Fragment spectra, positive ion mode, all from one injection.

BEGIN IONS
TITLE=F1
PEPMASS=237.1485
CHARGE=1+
237.1482 47 C14H21O3+ precursor
219.1385 40 C14H19O2+ loss of H2O
209.1538 100 C13H21O2+ loss of CO
191.1432 96 C13H19O+ loss of CH2O2
181.1588 20 C12H21O+ loss of C2O2
177.1277 26 C12H17O+ loss of C2H4O2
173.1327 40 C13H17+ loss of CH2O2 + H2O
163.1483 22 C12H19+ loss of C2H2O3
161.0963 28 C11H13O+ loss of C3H8O2
159.1171 21 C12H15+ loss of C2H6O3
149.1327 50 C11H17+ loss of C3H4O3
149.0963 23 C10H13O+ loss of C4H8O2
135.0805 55 C9H11O+
131.0856 31 C10H11+
121.1012 34 C9H13+
121.0649 48 C8H9O+
119.0856 20 C9H11+
109.1013 26 C8H13+
107.0856 55 C8H11+
99.0805 22 C6H11O+
95.0856 53 C7H11+
93.0700 80 C7H9+
91.0543 19 C7H7+
81.0701 46 C6H9+
79.0545 36 C6H7+
69.0703 22 C5H9+
67.0546 21 C5H7+
55.0184 71 C3H3O+
END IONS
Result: Composition C14H21O3+; not identified further. (p = 1.00). RT = 3.9 min

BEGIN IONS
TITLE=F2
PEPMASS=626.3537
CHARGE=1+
432.3108 10 C26H42NO4+
415.3038 9
414.3006 100 C26H40NO3+
339.2686 23 C24H35O+
321.2575 16 C24H33+
229.1946 4 C17H25+
229.1592 6 C16H21O+
225.1640 3
215.1796 11 C16H23+
211.1484 7 C16H19+
203.1431 4
201.1638 5 C15H21+
177.1275 4
175.1482 4
161.1326 7 C12H17+
159.1170 3
158.0813 8 C7H12NO3+
149.1326 5 C11H17+
147.1169 5 C11H15+
141.0182 4
135.1169 7 C10H15+
133.1012 3
121.1012 4 C9H13+
109.1013 4
107.0856 5 C8H11+
95.0856 4
81.0701 4
76.0396 17 C2H6NO2+
END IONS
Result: Likely formula C32H51NO11 ([M+H]+, ion C32H52NO11+). Class: Steroids and steroid derivatives. (p = 0.97). RT = 3.9 min.
Possible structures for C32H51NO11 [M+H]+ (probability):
Glycochenodeoxycholic acid 3-glucuronide, CC(CCC(=O)NCC(=O)O)C1CCC2C3C(O)CC4CC(OC5OC(C(=O)O)C(O)C(O)C5O)CCC4(C)C3CCC12C, p=0.17
CC(CCC(=O)NCC(=O)O)C1CCC2C3CCC4CC(OC5OC(C(=O)O)C(O)C(O)C5O)CCC4(C)C3CC(O)C12C (in silico), p=0.12
other, p=0.71

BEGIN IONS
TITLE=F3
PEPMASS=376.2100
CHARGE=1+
376.2151 7 C21H30NO5+ precursor
301.1795 18 C19H25O3+ loss of C2H5NO2
283.1691 13 C19H23O2+ loss of C2H7NO3
273.1850 5 C18H25O2+
255.1750 4
205.1226 5 C13H17O2+
203.1068 23 C13H15O2+
199.1120 4
191.1069 5 C12H15O2+
189.0912 7 C12H13O2+
177.0913 8 C11H13O2+
166.0948 4
165.0913 100 C10H13O2+
158.0813 4 C7H12NO3+
149.0963 8 C10H13O+
137.0963 4
133.1013 4 C10H13+
125.0962 7 C8H13O+
121.1013 6 C9H13+
119.0856 4
109.1013 7 C8H13+
107.0857 5 C8H11+
97.1014 5 C7H13+
95.0856 7 C7H11+
93.0701 7 C7H9+
85.0650 6 C5H9O+
83.0858 4
81.0701 7 C6H9+
END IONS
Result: Composition C21H30NO5+; not identified further. (p = 0.96). RT = 3.7 min

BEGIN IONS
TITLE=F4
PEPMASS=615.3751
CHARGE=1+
403.3211 34 C26H43O3+
386.3141 14
385.3105 100 C26H41O2+
367.3000 23
349.2893 23
323.2737 9 C24H35+
253.1951 17 C19H25+
241.1957 8 C18H25+
227.1796 10 C17H23+
215.1796 9 C16H23+
213.1641 11 C16H21+
181.1053 9
180.1020 18
159.1172 12 C12H15+
147.1170 10 C11H15+
145.1013 13 C11H13+
141.0185 12 C6H5O4+
135.1170 8 C10H15+
133.1014 8 C10H13+
129.0911 28 C7H13O2+
121.1012 8 C9H13+
113.0961 8 C7H13O+
111.0805 8 C7H11O+
109.1014 12 C8H13+
107.0856 8 C8H11+
95.0856 18 C7H11+
85.0286 15 C4H5O2+
81.0701 13 C6H9+
END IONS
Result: Likely formula C32H54O11 ([M+H]+, ion C32H55O11+). Class: Steroids and steroid derivatives. (p = 0.93). RT = 3.8 min

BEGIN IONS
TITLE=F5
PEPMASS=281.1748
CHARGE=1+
281.1734 23 C16H25O4+ precursor
263.1641 72 C16H23O3+ loss of H2O
245.1538 100 C16H21O2+ loss of 2 H2O
235.1695 57 C15H23O2+ loss of CH2O2
227.1435 25 C16H19O+ loss of 3 H2O
221.1543 33 C14H21O2+ loss of C2H4O2
217.1591 62 C15H21O+ loss of CH2O2 + H2O
203.1436 29 C14H19O+ loss of C2H6O3
199.1484 33 C15H19+ loss of CH6O4
175.1485 37 C13H19+
161.0963 30 C11H13O+
151.0757 27 C9H11O2+
147.1171 22 C11H15+
147.0805 29 C10H11O+
139.0755 23 C8H11O2+
133.1013 37 C10H13+
131.0855 24 C10H11+
121.1012 29 C9H13+
119.0857 46 C9H11+
109.1014 23 C8H13+
107.0856 33 C8H11+
105.0700 35 C8H9+
95.0856 40 C7H11+
93.0700 29 C7H9+
91.0543 21 C7H7+
81.0701 40 C6H9+
79.0545 21 C6H7+
69.0703 21 C5H9+
END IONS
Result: Likely formula C16H24O4 ([M+H]+, ion C16H25O4+). (p = 0.92). RT = 3.8 min.
Possible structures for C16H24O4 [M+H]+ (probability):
CC1CCCC=CC2CC(O)CC2C(O)C=CC(=O)O1, p=0.23
CC12CCC3C(C)(C(=O)O)CCCC3(C)C1CC(=O)O2, p=0.03
other, p=0.74

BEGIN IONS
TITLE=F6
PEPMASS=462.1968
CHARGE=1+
269.1382 11 C14H21O5+
252.1311 4
251.1278 74 C14H19O4+
210.1207 5
209.1174 100 C12H17O3+
END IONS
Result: Likely formula C20H28O11 ([M+NH4]+, ion C20H32NO11+). (p = 0.99). RT = 3.9 min

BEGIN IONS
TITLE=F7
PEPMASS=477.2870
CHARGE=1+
301.2522 15 C21H33O+
284.2452 7
283.2418 100 C21H31+
265.1796 5
247.1694 5
227.1798 4 C17H23+
213.1640 5 C16H21+
201.1639 11 C15H21+
189.1638 7 C14H21+
187.1483 14 C14H19+
175.1483 11 C13H19+
173.1326 11 C13H17+
161.1327 9 C12H17+
159.1171 6 C12H15+
149.1327 9 C11H17+
147.1170 15 C11H15+
145.1013 6 C11H13+
141.0182 12
135.1169 11 C10H15+
133.1012 7 C10H13+
121.1013 12 C9H13+
119.0857 7 C9H11+
109.1014 6 C8H13+
107.0857 6 C8H11+
95.0856 23 C7H11+
93.0700 5 C7H9+
85.0286 6
81.0701 8 C6H9+
END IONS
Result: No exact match. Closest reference: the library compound, CC(C(=O)Oc1coc(CO)cc1=O)C1CCC2C3CCC4CC(O)CCC4(C)C3CC(O)C12C ([M+H]+ 489.2847), shifted by -12.0000 (-C). Likely C27H40O7, observed as [M+H]+. The link is tentative. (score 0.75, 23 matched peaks). RT = 3.8 min

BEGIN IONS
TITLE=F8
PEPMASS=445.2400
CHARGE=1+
409.2222 32 C22H33O7+ loss of 2 H2O
269.2109 33 C16H29O3+
251.2007 100 C16H27O2+
235.1693 30 C15H23O2+
233.1902 54 C16H25O+
215.1797 40 C16H23+
205.1954 45 C15H25+
175.0968 37 C8H15O4+
163.1119 33 C11H15O+
159.1170 31 C12H15+
149.1327 33 C11H17+
147.1169 32 C11H15+
145.1012 30 C11H13+
135.1169 66 C10H15+
133.1012 38 C10H13+
123.1169 45 C9H15+
121.1013 69 C9H13+
119.0856 30 C9H11+
111.0806 44 C7H11O+
109.1013 71 C8H13+
107.0856 52 C8H11+
95.0856 89 C7H11+
93.0700 64 C7H9+
83.0857 85 C6H11+
81.0701 99 C6H9+
79.0545 32 C6H7+
69.0703 48 C5H9+
67.0546 64 C5H7+
END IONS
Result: Composition C22H37O9+; not identified further. (p = 0.96). RT = 3.7 min

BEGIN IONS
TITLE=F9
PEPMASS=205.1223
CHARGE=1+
205.1227 66 C13H17O2+ precursor
187.1482 23
187.1120 34 C13H15O+ loss of H2O
177.1276 30 C12H17O+ loss of CO
169.1015 14 C13H13+ loss of 2 H2O
159.1171 100 C12H15+ loss of CH2O2
149.0962 11 C10H13O+ loss of C3H4O
145.1014 44 C11H13+ loss of C2H4O2
144.0657 10
138.0551 36
135.1170 12 C10H15+ loss of C3H2O2
133.1012 14 C10H13+ loss of C3H4O2
131.0857 27 C10H11+ loss of C3H6O2
131.0493 16 C9H7O+ loss of C4H10O
126.0551 24
121.1014 24 C9H13+ loss of C4H4O2
119.0857 13 C9H11+ loss of C4H6O2
117.0700 20 C9H9+ loss of C4H8O2
109.1013 8 C8H13+ loss of C5H4O2
107.0856 14 C8H11+ loss of C5H6O2
105.0701 11 C8H9+
95.0857 44 C7H11+
93.0701 18 C7H9+
91.0543 16 C7H7+
84.0446 14
81.0701 17 C6H9+
79.0545 12 C6H7+
67.0546 16 C5H7+
END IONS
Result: Composition C13H17O2+; not identified further. (p = 1.00). RT = 3.8 min

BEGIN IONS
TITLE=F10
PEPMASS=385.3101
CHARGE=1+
385.3116 100 C26H41O2+ precursor
367.2996 20 C26H39O+ loss of H2O
349.2888 26 C26H37+ loss of 2 H2O
253.1952 26 C19H25+
241.1951 19 C18H25+
227.1796 21 C17H23+
215.1797 20 C16H23+
213.1639 22 C16H21+
187.1483 24 C14H19+
173.1326 20 C13H17+
163.1483 19 C12H19+
161.1327 31 C12H17+
159.1170 35 C12H15+
147.1169 35 C11H15+
145.1013 39 C11H13+
135.1169 31 C10H15+
133.1013 31 C10H13+
129.0910 35 C7H13O2+
121.1012 37 C9H13+
119.0856 25 C9H11+
109.1013 36 C8H13+
107.0856 43 C8H11+
105.0700 22 C8H9+
95.0856 54 C7H11+
93.0700 34 C7H9+
85.0286 25 C4H5O2+
81.0701 42 C6H9+
67.0546 19 C5H7+
END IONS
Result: Composition C26H41O2+; not identified further. Class: Steroids and steroid derivatives. (p = 1.00). RT = 3.8 min

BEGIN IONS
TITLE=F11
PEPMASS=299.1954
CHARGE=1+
299.1972 4 C15H27N2O4+ precursor
263.1640 8
245.1537 8
235.1695 11
217.1591 5
199.1483 4
170.1541 8 C10H20NO+
153.1276 8 C10H17O+
147.0765 17 C5H11N2O3+
135.1169 5 C10H15+
133.1014 4
130.0500 100 C5H8NO3+
129.0659 22 C5H9N2O2+
121.1013 5 C9H13+
119.0856 4
107.0857 6 C8H11+
101.0710 6 C4H9N2O+
99.0806 3
95.0856 5 C7H11+
93.0700 3
87.0442 3
84.0446 21 C4H6NO+
83.0857 6 C6H11+
83.0606 7 C4H7N2+
81.0701 5 C6H9+
71.0858 3
69.0703 13 C5H9+
67.0546 3
END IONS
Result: Composition C15H27N2O4+; not identified further. Class: Carboxylic acids and derivatives. (p = 1.00). RT = 3.8 min

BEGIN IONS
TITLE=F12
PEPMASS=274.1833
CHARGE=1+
257.1570 75 C14H25O2S+ loss of NH3
255.2106 8
229.1259 96 C12H21O2S+ loss of C2H7N
211.1153 41 C12H19OS+ loss of C2H9NO
183.1204 19 C11H19S+ loss of C3H9NO2
179.1431 10 C12H19O+ loss of C2H9NOS
169.1048 100 C10H17S+
161.1327 38 C12H17+
145.0319 41 C6H9O2S+
137.1326 30 C10H17+
135.1169 17 C10H15+
133.1012 13 C10H13+
127.0213 29 C6H7OS+
123.0804 8 C8H11O+
121.1012 8 C9H13+
119.0857 20 C9H11+
111.1169 10 C8H15+
109.1013 12 C8H13+
105.0700 8 C8H9+
95.0856 55 C7H11+
93.0700 9 C7H9+
85.0108 13 C4H5S+
83.0857 14 C6H11+
81.0701 42 C6H9+
69.0703 66 C5H9+
67.0546 12 C5H7+
61.0111 16 C2H5S+
55.0548 12 C4H7+
END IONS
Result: Composition C14H28NO2S+; not identified further. (p = 0.93). RT = 3.9 min

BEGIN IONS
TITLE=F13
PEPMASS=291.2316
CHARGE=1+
273.2210 23 C19H29O+ loss of H2O
273.1848 29
256.2141 10
255.2108 100 C19H27+ loss of 2 H2O
237.1460 8
215.1797 38 C16H23+ loss of C3H8O2
213.1640 12 C16H21+ loss of C3H10O2
209.1535 13 C13H21O2+ loss of C6H10
199.1482 26
185.1326 9
173.1326 17 C13H17+
171.1170 8
161.1328 12 C12H17+
159.1170 13 C12H15+
147.1170 15 C11H15+
145.1013 17 C11H13+
135.1169 22 C10H15+
133.1012 21 C10H13+
131.0856 12 C10H11+
121.1012 13 C9H13+
119.0857 12 C9H11+
109.1013 10 C8H13+
107.0856 17 C8H11+
105.0699 11 C8H9+
95.0856 15 C7H11+
93.0700 12 C7H9+
81.0701 22 C6H9+
79.0545 8 C6H7+
END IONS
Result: Composition C19H31O2+; not identified further. Class: Steroids and steroid derivatives. (p = 1.00). RT = 3.9 min

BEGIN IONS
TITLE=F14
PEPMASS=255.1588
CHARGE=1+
255.1561 5
237.1484 13 C14H21O3+ loss of H2O
219.1384 10 C14H19O2+ loss of 2 H2O
210.0997 6
209.1530 7 C13H21O2+ loss of CH2O2
209.0963 63
201.1276 5 C14H17O+ loss of 3 H2O
195.1018 4 C11H15O3+ loss of C3H8O
191.1432 8 C13H19O+ loss of CH2O2 + H2O
177.0548 7
173.1327 6 C13H17+ loss of CH6O4
159.1171 4 C12H15+ loss of C2H8O4
153.1274 5 C10H17O+
135.0806 6 C9H11O+
121.1012 4 C9H13+
121.0649 4 C8H9O+
109.1013 4 C8H13+
107.0856 6 C8H11+
105.0700 4
105.0336 44 C7H5O+
95.0857 8 C7H11+
93.0700 6 C7H9+
85.0286 100 C4H5O2+
81.0701 9 C6H9+
79.0545 4 C6H7+
73.0288 4 C3H5O2+
69.0703 8 C5H9+
67.0546 5 C5H7+
END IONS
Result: Composition C14H23O4+; not identified further. (p = 0.91). RT = 3.8 min

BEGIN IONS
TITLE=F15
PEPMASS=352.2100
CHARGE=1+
352.2128 32 C19H30NO5+ precursor
317.1743 3
294.1412 3
293.1380 54 C16H21O5+ loss of C3H9N
209.1173 26 C12H17O3+
192.1100 3
191.1068 73 C12H15O2+
145.1012 3
144.1020 3
133.1011 3
131.0856 2
121.1011 2
119.0856 2
119.0493 3
109.1013 2
107.0856 3
95.0856 3
93.0700 3
85.0286 100 C4H5O2+
81.0701 3
60.0813 3
END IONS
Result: Composition C19H30NO5+; not identified further. (p = 0.98). RT = 3.9 min

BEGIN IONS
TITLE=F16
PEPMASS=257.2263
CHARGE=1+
257.2263 100 C19H29+ precursor
201.1637 5 C15H21+ loss of C4H8
189.1637 2 C14H21+ loss of C5H8
187.1481 2 C14H19+ loss of C5H10
175.1483 19 C13H19+ loss of C6H10
173.1325 1 C13H17+ loss of C6H12
163.1481 3 C12H19+ loss of C7H10
161.1326 28 C12H17+ loss of C7H12
149.1326 12 C11H17+
147.1169 30 C11H15+
137.1326 1
135.1168 13 C10H15+
133.1012 5 C10H13+
123.1168 4 C9H15+
121.1013 13 C9H13+
119.0856 3 C9H11+
109.1013 13 C8H13+
107.0856 6 C8H11+
105.0699 4 C8H9+
95.0856 15 C7H11+
93.0700 5 C7H9+
91.0542 2 C7H7+
83.0857 9 C6H11+
81.0701 10 C6H9+
79.0545 2 C6H7+
69.0702 2 C5H9+
67.0546 4 C5H7+
55.0547 1 C4H7+
END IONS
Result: Composition C19H29+; not identified further. Class: Steroids and steroid derivatives. (p = 1.00). RT = 3.8 min

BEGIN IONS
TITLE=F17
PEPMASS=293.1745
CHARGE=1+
293.1745 35 C17H25O4+ precursor
275.2001 48
275.1642 100 C17H23O3+ loss of H2O
257.1537 79 C17H21O2+ loss of 2 H2O
247.1693 29 C16H23O2+ loss of CH2O2
239.1434 27 C17H19O+ loss of 3 H2O
233.1539 27 C15H21O2+ loss of C2H4O2
229.1591 39 C16H21O+ loss of CH2O2 + H2O
215.1434 24 C15H19O+ loss of C2H6O3
211.1483 28 C16H19+ loss of CH6O4
168.1022 40
159.1172 25 C12H15+
149.0963 22 C10H13O+
145.1013 35 C11H13+
137.0963 35 C9H13O+
133.1013 34 C10H13+
131.0857 33 C10H11+
121.1013 33 C9H13+
119.0857 55 C9H11+
109.1013 26 C8H13+
107.0857 27 C8H11+
105.0700 28 C8H9+
95.0857 44 C7H11+
93.0700 45 C7H9+
91.0544 23 C7H7+
81.0701 40 C6H9+
69.0703 27 C5H9+
67.0547 25 C5H7+
END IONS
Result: Composition C17H25O4+; not identified further. (p = 0.99). RT = 3.7 min

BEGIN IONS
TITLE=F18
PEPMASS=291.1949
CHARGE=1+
291.1952 100 C18H27O3+ precursor
273.1848 92 C18H25O2+ loss of H2O
255.2106 28
255.1745 19 C18H23O+ loss of 2 H2O
245.1902 23 C17H25O+ loss of CH2O2
238.1517 15
237.1478 51 C14H21O3+ loss of C4H6
231.1747 54 C16H23O+ loss of C2H4O2
227.1799 14 C17H23+ loss of CH2O2 + H2O
213.1638 15 C16H21+ loss of C2H6O3
210.1571 20
209.1538 87 C13H21O2+ loss of C5H6O
191.1433 16 C13H19O+
171.1169 14 C13H15+
161.1327 16 C12H17+
161.0963 18 C11H13O+
161.0599 38 C10H9O2+
147.0806 15 C10H11O+
145.1013 17 C11H13+
133.1013 21 C10H13+
131.0858 16 C10H11+
121.1012 16 C9H13+
119.0856 19 C9H11+
107.0857 17 C8H11+
105.0700 15 C8H9+
95.0856 23 C7H11+
93.0700 18 C7H9+
81.0701 27 C6H9+
END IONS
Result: Composition C18H27O3+; not identified further. (p = 1.00). RT = 3.9 min

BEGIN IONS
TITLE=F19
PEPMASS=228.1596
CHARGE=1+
228.1607 3 C12H22NO3+ precursor
186.1490 38 C10H20NO2+ loss of C2H2O
182.1541 31 C11H20NO+ loss of CH2O2
165.1276 3
151.1119 6
147.1168 6
141.1466 3
140.1435 100 C9H18N+ loss of C3H4O3
135.1169 5
133.1011 3
123.1169 59 C9H15+
121.1012 4 C9H13+
109.1013 2
109.0649 3
107.0857 4
105.0700 3
97.1014 2 C7H13+
97.0649 3
95.0857 4 C7H11+
93.0700 4 C7H9+
83.0858 3 C6H11+
81.0701 48 C6H9+
79.0545 3
74.0240 3
69.0703 5 C5H9+
67.0546 21 C5H7+
60.0449 16 C2H6NO+
55.0548 3 C4H7+
END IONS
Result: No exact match. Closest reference: 1-acetamido-4-methylcyclohexane-1-carboxylic acid, CC(=O)NC1(C(=O)O)CCC(C)CC1 ([M+H]+ 200.1281), shifted by +28.0313 (+C2H4). That gives C12H21NO3 ([M+H]+). The link is tentative. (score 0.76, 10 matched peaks). RT = 3.7 min

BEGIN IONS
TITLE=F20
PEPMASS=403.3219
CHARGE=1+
385.3107 100 C26H41O2+ loss of H2O
367.2998 21 C26H39O+ loss of 2 H2O
349.2892 18 C26H37+ loss of 3 H2O
253.1953 27
227.1800 17 C17H23+
215.1799 16 C16H23+
213.1641 21 C16H21+
187.1483 15 C14H19+
173.1327 15 C13H17+
164.0379 17
161.1327 17 C12H17+
159.1171 23 C12H15+
147.1170 20 C11H15+
145.1014 33 C11H13+
135.1170 22 C10H15+
133.1013 19 C10H13+
129.0911 32 C7H13O2+
122.0272 22
121.1013 22 C9H13+
119.0856 18 C9H11+
109.1013 22 C8H13+
107.0857 23 C8H11+
99.0442 30 C5H7O2+
95.0856 37 C7H11+
93.0700 21 C7H9+
83.0858 15 C6H11+
81.0701 29 C6H9+
71.0495 15 C4H7O+
END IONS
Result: Composition C26H43O3+; not identified further. Class: Steroids and steroid derivatives. (p = 1.00). RT = 3.8 min

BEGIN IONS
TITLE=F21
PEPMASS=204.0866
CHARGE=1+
204.0867 4 C8H14NO5+ precursor
187.1484 4
186.0762 5 C8H12NO4+ loss of H2O
168.0657 13 C8H10NO3+ loss of 2 H2O
159.1171 4
147.1170 2
145.1013 4
144.0657 27 C6H10NO3+ loss of C2H4O2
139.0588 3
138.0551 100 C7H8NO2+ loss of CH6O3
133.1013 3
131.0857 3
127.0391 2
126.0551 42 C6H8NO2+ loss of C2H6O3
121.1013 4
119.0857 3
117.0702 2
109.0285 4
107.0857 3
105.0700 3
98.0602 8 C5H8NO+
97.0285 3
96.0445 7 C5H6NO+
95.0856 3
93.0701 3
91.0543 2
84.0446 19 C4H6NO+
81.0701 3
END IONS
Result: Composition C8H14NO5+; not identified further. Class: Organooxygen compounds. (p = 1.00). RT = 3.7 min

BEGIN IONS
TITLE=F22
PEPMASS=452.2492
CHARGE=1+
447.3477 4
415.3036 3
259.1907 43 C14H27O4+
241.1798 5 C14H25O3+
224.1730 5
223.1696 100 C14H23O2+
205.1589 33 C14H21O+
187.1483 23 C14H19+
177.1640 10 C13H21+
167.1068 7 C10H15O2+
163.1483 18 C12H19+
161.1329 4
153.0912 10 C9H13O2+
149.0963 5 C10H13O+
145.1013 3
141.0181 3
139.0754 3
135.0804 6 C9H11O+
131.0856 3
123.1168 3
121.1013 7 C9H13+
109.1013 7 C8H13+
107.0856 6 C8H11+
95.0856 8 C7H11+
93.0700 5 C7H9+
85.0286 3
81.0701 6 C6H9+
67.0546 3
END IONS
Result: Likely formula C20H34O10 ([M+NH4]+, ion C20H38NO10+). Class: Fatty Acyls. (p = 0.99). RT = 3.9 min

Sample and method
Source: Homo sapiens
Instrument: Q Exactive
Method: C18 positive ESI, Q Exactive
Material: urine
Extract: methanol
Clinical group: healthy
Project: Amerindians UrbanizationGradient
Tags: feces, urine, skin, urban
Accession: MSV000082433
